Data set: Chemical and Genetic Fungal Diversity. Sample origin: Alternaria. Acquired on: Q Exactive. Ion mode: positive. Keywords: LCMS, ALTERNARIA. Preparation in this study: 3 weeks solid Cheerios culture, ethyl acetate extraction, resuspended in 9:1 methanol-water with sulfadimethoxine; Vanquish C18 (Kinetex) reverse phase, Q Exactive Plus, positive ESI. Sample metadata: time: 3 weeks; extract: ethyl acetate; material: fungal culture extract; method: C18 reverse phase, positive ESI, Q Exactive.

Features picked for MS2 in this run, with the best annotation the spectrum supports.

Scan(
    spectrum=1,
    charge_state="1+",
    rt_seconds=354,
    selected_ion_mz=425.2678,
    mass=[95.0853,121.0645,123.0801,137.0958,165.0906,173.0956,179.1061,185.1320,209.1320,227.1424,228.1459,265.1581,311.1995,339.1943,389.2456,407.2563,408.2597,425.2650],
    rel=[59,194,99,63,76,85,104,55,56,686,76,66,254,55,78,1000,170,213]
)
Ion formula C27H37O4+; adduct and structure open.

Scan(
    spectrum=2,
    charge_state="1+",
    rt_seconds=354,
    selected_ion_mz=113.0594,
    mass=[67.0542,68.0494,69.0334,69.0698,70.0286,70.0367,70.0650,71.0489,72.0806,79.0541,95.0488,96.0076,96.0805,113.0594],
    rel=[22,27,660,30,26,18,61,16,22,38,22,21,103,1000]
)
Ion formula C6H9O2+; adduct and structure open.
Ranked candidates for C6H10O3 [M+H-H2O]+: (Hydroxyethyl)methacrylate, C=C(C)C(=O)OCCO 0.39; not listed 0.61

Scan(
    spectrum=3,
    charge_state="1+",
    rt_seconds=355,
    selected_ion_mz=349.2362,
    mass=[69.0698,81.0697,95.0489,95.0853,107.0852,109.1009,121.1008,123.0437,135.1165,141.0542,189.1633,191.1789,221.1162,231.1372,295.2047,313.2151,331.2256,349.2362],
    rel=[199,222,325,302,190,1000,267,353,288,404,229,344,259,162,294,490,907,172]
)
Assigned ions: 331.2256 C21H31O3+, 313.2151 C21H29O2+, 141.0542 C7H9O3+, 109.1009 C8H13+. Ion formula C21H33O4+; adduct and structure open.

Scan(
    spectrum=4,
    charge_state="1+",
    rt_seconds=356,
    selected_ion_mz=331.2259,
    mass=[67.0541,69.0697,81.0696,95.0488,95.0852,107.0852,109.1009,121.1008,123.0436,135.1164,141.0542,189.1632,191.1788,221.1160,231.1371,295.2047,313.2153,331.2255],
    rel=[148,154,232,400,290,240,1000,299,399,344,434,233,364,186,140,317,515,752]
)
Fragments: 313.2153 C21H29O2+, 141.0542 C7H9O3+, 109.1009 C8H13+, 95.0488 C6H7O+. Ion formula C21H31O3+; adduct and structure open.

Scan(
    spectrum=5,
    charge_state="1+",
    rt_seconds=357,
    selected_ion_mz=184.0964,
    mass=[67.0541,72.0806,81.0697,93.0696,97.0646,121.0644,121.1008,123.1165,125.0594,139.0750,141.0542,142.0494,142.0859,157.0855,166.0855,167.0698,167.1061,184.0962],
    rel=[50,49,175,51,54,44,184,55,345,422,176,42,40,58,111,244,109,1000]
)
C9H14NO3+; most likely C9H13NO3 as [M+H]+. No structure assigned.
Ranked candidates for C9H13NO3 [M+H]+: 3-Aipta, CC(=O)C1=C(O)C(C(C)C)NC1=O 0.20; not listed 0.80

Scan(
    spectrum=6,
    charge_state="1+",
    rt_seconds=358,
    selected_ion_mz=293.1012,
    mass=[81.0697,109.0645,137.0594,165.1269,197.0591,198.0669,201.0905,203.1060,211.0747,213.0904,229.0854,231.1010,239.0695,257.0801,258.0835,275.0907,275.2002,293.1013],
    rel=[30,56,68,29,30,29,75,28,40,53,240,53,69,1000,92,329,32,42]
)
Level 3: C15H16O6 | [M+H]+ | Altenuene or isomer | COc1cc(O)c2c(c1)C1=CC(O)C(O)CC1(C)OC2=O

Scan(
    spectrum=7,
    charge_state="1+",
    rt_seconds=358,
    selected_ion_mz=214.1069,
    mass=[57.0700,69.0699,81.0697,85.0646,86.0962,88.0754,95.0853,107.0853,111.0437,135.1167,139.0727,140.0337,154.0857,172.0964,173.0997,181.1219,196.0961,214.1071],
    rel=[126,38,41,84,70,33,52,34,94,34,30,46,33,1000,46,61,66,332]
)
Peaks explained: 172.0964 C8H14NO3+, 111.0437 C6H7O2+, 57.0700 C4H9+. Ion formula C10H16NO4+; adduct and structure open.

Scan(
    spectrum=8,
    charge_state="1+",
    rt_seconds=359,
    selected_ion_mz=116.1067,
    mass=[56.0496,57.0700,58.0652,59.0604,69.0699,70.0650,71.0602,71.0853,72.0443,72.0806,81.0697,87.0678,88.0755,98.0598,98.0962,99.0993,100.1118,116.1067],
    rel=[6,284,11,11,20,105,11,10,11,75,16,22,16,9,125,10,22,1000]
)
Ion formula C6H14NO+; adduct and structure open.

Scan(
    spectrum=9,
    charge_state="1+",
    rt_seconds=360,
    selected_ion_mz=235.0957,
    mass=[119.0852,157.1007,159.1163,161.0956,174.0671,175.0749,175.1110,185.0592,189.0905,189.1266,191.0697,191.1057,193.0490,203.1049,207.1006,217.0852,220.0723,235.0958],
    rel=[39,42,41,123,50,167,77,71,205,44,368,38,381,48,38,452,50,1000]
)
Ion formula C13H15O4+; adduct and structure open.

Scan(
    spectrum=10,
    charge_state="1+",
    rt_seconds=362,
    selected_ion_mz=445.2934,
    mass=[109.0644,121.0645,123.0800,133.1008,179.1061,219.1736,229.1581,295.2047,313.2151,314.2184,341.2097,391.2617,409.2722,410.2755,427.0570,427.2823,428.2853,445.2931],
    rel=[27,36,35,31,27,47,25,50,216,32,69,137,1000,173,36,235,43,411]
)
Assigned ions: 427.2823 C27H39O4+, 409.2722 C27H37O3+. Ion formula C27H41O5+; adduct and structure open.

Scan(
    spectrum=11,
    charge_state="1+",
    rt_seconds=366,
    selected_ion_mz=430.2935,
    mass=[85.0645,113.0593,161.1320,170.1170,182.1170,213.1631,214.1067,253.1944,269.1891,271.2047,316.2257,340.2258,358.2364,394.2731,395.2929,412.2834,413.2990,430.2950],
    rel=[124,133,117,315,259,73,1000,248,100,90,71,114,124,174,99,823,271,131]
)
C26H39NO4, [M+H]+: CCC(C)c1c(O)c(C(=O)C2C3C(C)CC(C)CC3C=CC2C2(C)OC2C)c(O)n1C or an isomer (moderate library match).

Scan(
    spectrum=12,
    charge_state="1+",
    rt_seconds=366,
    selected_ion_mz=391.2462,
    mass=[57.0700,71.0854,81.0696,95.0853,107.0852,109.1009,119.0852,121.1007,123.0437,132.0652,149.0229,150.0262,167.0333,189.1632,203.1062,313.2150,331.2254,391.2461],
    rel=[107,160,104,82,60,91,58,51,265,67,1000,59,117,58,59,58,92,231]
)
Ion formula C23H35O5+; adduct and structure open.

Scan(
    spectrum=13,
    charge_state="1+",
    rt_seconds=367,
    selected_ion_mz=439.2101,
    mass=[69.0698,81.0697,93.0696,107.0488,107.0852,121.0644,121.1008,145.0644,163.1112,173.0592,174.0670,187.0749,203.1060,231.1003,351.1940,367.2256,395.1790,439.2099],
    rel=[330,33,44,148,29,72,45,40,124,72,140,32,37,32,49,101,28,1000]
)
Assigned ions: 367.2256 C24H31O3+, 173.0592 C11H9O2+, 163.1112 C11H15O+, 121.0644 C8H9O+, 107.0488 C7H7O+, 69.0698 C5H9+. C26H31O6+; most likely C26H30O6 as [M+H]+. No structure assigned.
Ranked candidates for C26H30O6 [M+H]+: CCC(C)C=CC=CC=CC(=O)C=C(O)C1=C2CC3=C(COC(C)C3)C(=O)C2(C)OC1=O (in silico) 0.10; not listed 0.90

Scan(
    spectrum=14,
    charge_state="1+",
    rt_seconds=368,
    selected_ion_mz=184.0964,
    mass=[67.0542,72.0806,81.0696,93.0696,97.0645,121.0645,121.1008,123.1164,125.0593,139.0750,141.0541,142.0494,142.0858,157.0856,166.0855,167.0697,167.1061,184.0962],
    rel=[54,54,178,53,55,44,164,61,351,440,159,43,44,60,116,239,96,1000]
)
Assigned ions: 167.0697 C9H11O3+, 166.0855 C9H12NO2+, 141.0541 C7H9O3+, 139.0750 C8H11O2+, 125.0593 C7H9O2+, 81.0696 C6H9+. C9H14NO3+; most likely C9H13NO3 as [M+H]+. No structure assigned.
Ranked candidates for C9H13NO3 [M+H]+: 3-Aipta, CC(=O)C1=C(O)C(C(C)C)NC1=O 0.20; not listed 0.80

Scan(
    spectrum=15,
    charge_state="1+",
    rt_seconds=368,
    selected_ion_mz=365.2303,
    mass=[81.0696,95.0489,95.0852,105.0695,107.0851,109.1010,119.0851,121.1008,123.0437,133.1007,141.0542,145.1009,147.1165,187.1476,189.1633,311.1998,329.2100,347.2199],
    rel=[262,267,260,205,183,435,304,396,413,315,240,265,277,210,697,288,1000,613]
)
Fragments: 347.2199 C21H31O4+, 329.2100 C21H29O3+, 189.1633 C14H21+. C21H33O5+; most likely C21H32O5 as [M+H]+. No structure assigned.

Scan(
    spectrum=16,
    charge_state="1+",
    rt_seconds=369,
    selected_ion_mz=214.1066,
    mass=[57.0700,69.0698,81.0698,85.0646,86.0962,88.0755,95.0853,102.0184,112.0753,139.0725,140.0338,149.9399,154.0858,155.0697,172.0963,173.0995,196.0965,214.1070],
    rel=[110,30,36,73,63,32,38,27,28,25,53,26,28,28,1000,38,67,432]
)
Ion formula C10H16NO4+; adduct and structure open.

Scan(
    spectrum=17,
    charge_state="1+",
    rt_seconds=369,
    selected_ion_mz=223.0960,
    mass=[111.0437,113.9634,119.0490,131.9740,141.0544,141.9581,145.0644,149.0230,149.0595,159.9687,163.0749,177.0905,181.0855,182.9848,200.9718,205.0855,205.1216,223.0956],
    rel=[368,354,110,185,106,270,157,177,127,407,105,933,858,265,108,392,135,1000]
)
Ion formula C12H15O4+; adduct and structure open.
Ranked candidates for C12H14O4 [M+H]+: dimecrotic acid, COc1ccc(C(C)=CC(=O)O)c(OC)c1 0.10; Sporulosaldein C, COc1c(C)c(O)cc(CC(C)=O)c1C=O 0.08; Phomapyrone D, COc1cc(C(C)=CC(C)=O)oc(=O)c1C 0.05; not listed 0.77

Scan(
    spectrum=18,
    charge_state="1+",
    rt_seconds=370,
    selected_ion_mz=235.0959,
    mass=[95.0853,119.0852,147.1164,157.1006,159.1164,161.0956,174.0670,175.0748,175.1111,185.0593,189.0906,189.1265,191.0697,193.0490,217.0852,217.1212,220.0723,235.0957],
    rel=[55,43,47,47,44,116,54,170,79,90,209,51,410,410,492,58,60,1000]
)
Ion formula C13H15O4+; adduct and structure open.

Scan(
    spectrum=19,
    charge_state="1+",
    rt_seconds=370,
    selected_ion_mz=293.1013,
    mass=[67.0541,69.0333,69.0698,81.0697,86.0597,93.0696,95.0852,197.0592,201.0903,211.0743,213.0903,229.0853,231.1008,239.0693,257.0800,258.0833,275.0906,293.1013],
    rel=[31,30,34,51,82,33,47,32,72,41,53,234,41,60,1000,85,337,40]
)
Tentative: Altenuene (C15H16O6, [M+H]+), COc1cc(O)c2c(c1)C1=CC(O)C(O)CC1(C)OC2=O, or a close isomer.

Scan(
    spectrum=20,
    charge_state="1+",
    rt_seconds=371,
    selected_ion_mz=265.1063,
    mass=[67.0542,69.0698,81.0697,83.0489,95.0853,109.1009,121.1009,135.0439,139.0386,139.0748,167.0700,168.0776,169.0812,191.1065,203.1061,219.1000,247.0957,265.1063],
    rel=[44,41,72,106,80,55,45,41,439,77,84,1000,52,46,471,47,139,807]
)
Assigned ions: 203.1061 C13H15O2+, 139.0386 C7H7O3+. Ion formula C14H17O5+; adduct and structure open.

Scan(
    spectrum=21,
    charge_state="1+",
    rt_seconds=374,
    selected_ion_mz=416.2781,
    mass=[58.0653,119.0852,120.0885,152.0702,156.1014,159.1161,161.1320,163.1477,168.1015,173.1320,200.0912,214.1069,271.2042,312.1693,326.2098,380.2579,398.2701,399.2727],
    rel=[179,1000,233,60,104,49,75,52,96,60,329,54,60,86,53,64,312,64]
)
C25H38NO4+; most likely C25H37NO4 as [M+H]+. No structure assigned.
Ranked candidates for C25H37NO4 [M+H]+: CC1CC(C)C2C(C=CC(C3(C)OC3C)C2C(=O)C2=C(O)C(C(C)C)N(C)C2=O)C1 0.22; not listed 0.78

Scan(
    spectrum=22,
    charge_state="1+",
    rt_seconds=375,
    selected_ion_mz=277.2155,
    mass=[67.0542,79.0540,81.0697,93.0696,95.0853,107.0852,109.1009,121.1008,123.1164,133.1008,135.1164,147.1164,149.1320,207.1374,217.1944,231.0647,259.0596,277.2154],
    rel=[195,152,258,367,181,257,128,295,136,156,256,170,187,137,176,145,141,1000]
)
Ion formula C18H29O2+; adduct and structure open.

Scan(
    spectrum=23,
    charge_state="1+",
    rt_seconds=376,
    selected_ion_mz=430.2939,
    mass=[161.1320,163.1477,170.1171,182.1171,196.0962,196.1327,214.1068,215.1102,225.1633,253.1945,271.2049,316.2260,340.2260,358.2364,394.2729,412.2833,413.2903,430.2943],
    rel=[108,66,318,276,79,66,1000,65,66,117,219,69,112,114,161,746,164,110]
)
Fragments: 412.2833 C26H38NO3+, 214.1068 C10H16NO4+. C26H39NO4, [M+H]+, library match (level 2). SMILES CCC(C)c1c(O)c(C(=O)C2C3C(C)CC(C)CC3C=CC2C2(C)OC2C)c(O)n1C

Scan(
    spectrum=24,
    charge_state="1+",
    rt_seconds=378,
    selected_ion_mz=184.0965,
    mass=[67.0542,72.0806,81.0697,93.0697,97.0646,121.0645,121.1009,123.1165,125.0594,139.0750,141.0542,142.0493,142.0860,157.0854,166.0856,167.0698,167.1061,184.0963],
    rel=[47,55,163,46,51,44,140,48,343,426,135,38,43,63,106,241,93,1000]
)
Fragments: 139.0750 C8H11O2+, 125.0594 C7H9O2+. C9H14NO3+; most likely C9H13NO3 as [M+H]+. No structure assigned.
Ranked candidates for C9H13NO3 [M+H]+: 3-Aipta, CC(=O)C1=C(O)C(C(C)C)NC1=O 0.20; not listed 0.80

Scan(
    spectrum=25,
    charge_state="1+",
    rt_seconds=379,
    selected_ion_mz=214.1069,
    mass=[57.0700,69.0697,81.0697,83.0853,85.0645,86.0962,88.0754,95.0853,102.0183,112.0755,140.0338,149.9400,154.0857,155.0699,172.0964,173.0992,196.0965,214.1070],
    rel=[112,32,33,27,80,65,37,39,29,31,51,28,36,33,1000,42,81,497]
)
Ion formula C10H16NO4+; adduct and structure open.

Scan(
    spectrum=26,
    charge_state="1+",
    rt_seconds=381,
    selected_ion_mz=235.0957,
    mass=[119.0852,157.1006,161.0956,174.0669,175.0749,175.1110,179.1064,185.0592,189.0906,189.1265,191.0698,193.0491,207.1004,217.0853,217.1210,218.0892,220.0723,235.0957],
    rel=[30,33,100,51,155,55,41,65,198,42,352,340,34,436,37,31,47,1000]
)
Ion formula C13H15O4+; adduct and structure open.

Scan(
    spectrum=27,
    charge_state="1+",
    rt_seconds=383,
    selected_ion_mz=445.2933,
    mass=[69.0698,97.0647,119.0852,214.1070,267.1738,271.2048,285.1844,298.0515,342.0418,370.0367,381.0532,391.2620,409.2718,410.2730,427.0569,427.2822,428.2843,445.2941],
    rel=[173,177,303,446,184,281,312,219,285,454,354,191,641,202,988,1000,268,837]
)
Ion formula C27H41O5+; adduct and structure open.

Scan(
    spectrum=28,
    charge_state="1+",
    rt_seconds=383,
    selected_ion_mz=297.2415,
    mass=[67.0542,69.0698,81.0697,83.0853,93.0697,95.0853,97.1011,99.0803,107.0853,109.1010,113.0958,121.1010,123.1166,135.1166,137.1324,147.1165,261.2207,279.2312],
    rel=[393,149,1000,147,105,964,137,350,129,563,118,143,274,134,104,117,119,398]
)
Fragments: 95.0853 C7H11+, 81.0697 C6H9+. Ion formula C18H33O3+; adduct and structure open.

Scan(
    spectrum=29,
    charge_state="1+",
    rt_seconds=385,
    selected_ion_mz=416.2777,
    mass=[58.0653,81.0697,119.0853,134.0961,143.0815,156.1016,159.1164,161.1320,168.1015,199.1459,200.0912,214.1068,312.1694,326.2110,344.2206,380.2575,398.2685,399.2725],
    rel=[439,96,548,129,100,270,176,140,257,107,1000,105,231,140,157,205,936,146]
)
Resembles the [M+H]+ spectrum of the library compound (CCC(C)c1c(O)c(C(=O)C2C3C(C)CC(C)CC3C=CC2C2(C)OC2C)c(O)n1C, m/z 430.2952); the precursor differs by -CH2. Likely C25H37NO4, observed as [M+H]+. Treat the relationship as a lead only.
